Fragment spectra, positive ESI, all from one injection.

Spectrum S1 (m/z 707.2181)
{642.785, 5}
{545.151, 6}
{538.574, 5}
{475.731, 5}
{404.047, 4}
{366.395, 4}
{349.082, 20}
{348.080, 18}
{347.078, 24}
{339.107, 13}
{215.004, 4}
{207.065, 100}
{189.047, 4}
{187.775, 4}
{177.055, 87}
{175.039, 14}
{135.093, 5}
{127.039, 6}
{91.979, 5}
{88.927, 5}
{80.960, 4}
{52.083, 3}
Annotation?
The ion is C33H39O17+. Class: Cinnamic acids and derivatives. Estimated probability 0.98. Eluted at 4.9 min.
Possible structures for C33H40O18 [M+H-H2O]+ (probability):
  2-Feruloyl-1-sinapoylgentiobiose, COc1cc(C=CC(=O)OC2C(OC(=O)C=Cc3cc(OC)c(O)c(OC)c3)OC(COC3OC(CO)C(O)C(O)C3O)C(O)C2O)ccc1O: 8%
  COc1cc(C=CC(=O)OC2C(O)C(CO)OC(OC3(CO)OC(COC(=O)C=Cc4cc(OC)c(O)c(OC)c4)C(O)C3O)C2O)ccc1O: 6%
  COc1cc(C=CC(=O)OCC2OC(CO)(OC3OC(CO)C(O)C(OC(=O)C=Cc4cc(OC)c(O)c(OC)c4)C3O)C(O)C2O)ccc1O: 5%
  Arillanin A, COc1cc(C=CC(=O)OC2C(O)C(CO)OC2(CO)OC2OC(COC(=O)C=Cc3cc(OC)c(O)c(OC)c3)C(O)C(O)C2O)ccc1O: 3%
  none of these: 78%
Assigned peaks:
  175.039 C10H7O3+
  177.055 C10H9O3+
  207.065 C11H11O4+
  215.004 C4H7O10+
  339.107 C16H19O8+
  347.078 C17H15O8+
  545.151 C23H29O15+ loss of C10H10O2

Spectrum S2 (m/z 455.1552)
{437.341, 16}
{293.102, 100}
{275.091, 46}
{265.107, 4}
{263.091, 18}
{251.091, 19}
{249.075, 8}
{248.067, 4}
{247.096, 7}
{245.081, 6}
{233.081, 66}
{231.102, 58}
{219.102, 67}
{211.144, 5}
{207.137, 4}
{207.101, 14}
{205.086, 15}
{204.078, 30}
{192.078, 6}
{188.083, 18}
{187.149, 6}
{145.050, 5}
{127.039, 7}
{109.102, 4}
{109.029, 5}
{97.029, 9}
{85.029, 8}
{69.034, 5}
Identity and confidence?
Tentative composition C21H27O11+. Estimated probability 0.89. Eluted at 4.9 min.
Assigned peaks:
  69.034 C4H5O+
  85.029 C4H5O2+
  97.029 C5H5O2+
  109.029 C6H5O2+
  145.050 C6H9O4+
  187.149 C14H19+
  188.083 C12H12O2+•
  204.078 C12H12O3+•
  205.086 C12H13O3+
  207.101 C12H15O3+
  207.137 C13H19O2+
  219.102 C13H15O3+
  231.102 C14H15O3+
  233.081 C13H13O4+
  245.081 C14H13O4+
  247.096 C14H15O4+
  249.075 C13H13O5+
  251.091 C13H15O5+
  263.091 C14H15O5+ loss of C7H12O6
  265.107 C14H17O5+ loss of C7H10O6
  275.091 C15H15O5+ loss of C6H12O6
  293.102 C15H17O6+ loss of C6H10O5

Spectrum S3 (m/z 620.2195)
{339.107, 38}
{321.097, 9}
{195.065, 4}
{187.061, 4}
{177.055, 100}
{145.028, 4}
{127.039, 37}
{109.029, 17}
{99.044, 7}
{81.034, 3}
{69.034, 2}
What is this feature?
Likely formula C26H34O16 ([M+NH4]+, ion C26H38NO16+). Class: Cinnamic acids and derivatives. Estimated probability 1.00. Eluted at 4.9 min.
Assigned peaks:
  99.044 C5H7O2+
  109.029 C6H5O2+
  145.028 C9H5O2+
  177.055 C10H9O3+
  321.097 C16H17O7+
  339.107 C16H19O8+

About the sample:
Species: Ananas comosus
Acquired on: Orbitrap Fusion
Material: leaf
Setting: botanical garden, adult live plants
Project: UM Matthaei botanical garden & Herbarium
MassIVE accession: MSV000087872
